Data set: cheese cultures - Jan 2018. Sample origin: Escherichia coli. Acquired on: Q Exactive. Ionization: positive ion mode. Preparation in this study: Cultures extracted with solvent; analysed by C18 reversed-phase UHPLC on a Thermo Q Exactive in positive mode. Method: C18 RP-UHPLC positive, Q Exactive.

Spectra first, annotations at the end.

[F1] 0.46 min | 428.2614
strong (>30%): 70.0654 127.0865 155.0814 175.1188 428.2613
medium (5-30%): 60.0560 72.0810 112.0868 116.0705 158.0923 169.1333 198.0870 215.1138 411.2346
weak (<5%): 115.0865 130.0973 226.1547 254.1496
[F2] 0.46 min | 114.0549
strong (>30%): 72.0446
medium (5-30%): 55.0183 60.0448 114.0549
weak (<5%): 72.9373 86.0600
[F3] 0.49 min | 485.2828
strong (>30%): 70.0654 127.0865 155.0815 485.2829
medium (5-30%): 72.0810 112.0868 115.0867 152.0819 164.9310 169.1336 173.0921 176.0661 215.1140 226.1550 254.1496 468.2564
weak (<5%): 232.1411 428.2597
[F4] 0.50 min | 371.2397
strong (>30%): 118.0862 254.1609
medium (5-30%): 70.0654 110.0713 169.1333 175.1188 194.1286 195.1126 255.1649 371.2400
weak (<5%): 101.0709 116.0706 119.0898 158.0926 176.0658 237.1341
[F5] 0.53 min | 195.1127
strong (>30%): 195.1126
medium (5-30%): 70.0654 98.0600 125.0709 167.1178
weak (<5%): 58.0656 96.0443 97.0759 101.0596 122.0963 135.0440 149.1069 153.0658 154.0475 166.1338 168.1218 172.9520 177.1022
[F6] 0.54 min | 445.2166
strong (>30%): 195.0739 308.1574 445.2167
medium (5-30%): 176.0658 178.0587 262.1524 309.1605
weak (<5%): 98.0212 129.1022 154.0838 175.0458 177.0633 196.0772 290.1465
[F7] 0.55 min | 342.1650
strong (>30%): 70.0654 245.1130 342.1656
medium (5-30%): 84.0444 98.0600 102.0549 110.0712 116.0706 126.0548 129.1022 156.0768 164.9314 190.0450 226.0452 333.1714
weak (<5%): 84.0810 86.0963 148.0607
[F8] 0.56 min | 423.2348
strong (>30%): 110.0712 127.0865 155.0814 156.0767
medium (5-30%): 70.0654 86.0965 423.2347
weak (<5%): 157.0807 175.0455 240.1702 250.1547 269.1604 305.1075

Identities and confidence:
F1 (428.2614): Likely formula C18H33N7O5 ([M+H]+, ion C18H34N7O5+). Class: Polypeptides.
F2 (114.0549): Composition C5H8NO2+; not identified further. May be an in-source fragment.
F3 (485.2828): Fragment formulas: 176.0661 C5H10N3O4+, 169.1336 C9H17N2O+, 155.0815 C7H11N2O2+, 127.0865 C6H11N2O+, 72.0810 C4H10N+, 70.0654 C4H8N+. Likely formula C20H36N8O6 ([M+H]+, ion C20H37N8O6+). Class: Polypeptides. (p = 0.99).
Ranked candidates for C20H36N8O6 [M+H]+: 16% CC(C)C(NC(=O)C1CCCN1C(=O)CN)C(=O)NC(CCCNC(=N)N)C(=O)NCC(=O)O (in silico); 84% other
F4 (371.2397): Formula C16H30N6O4 ([M+H]+), rings plus double bonds: 5. No structure assigned.
F5 (195.1127): Composition C10H15N2O2+; not identified further.
F6 (445.2166): Likely formula C19H30N6O5 ([M+Na]+, ion C19H30N6NaO5+). Class: Polypeptides. Another ion of the same compound would help confirm this. (p = 0.93)
F7 (342.1650): Assigned ions: 245.1130 C10H17N2O5+, 226.0452 C8H8N3O5+, 70.0654 C4H8N+. Likely formula C15H23N3O6 ([M+H]+, ion C15H24N3O6+). (p = 0.95).
Ranked candidates for C15H23N3O6 [M+H]+: 46% Pro-Pro-Glu, O=C(O)CCC(NC(=O)C1CCCN1C(=O)C1CCCN1)C(=O)O; 54% other
F8 (423.2348): Likely formula C19H30N6O5 ([M+H]+, ion C19H31N6O5+). Class: Polypeptides.
Ranked candidates for C19H30N6O5 [M+H]+: 19% CC(C)CC(NC(=O)C1CCCN1C(=O)CN)C(=O)NC(Cc1cnc[nH]1)C(=O)O (in silico); 3% CCC(C)C(NC(=O)C1CCCN1C(=O)CN)C(=O)NC(Cc1cnc[nH]1)C(=O)O (in silico); 78% other
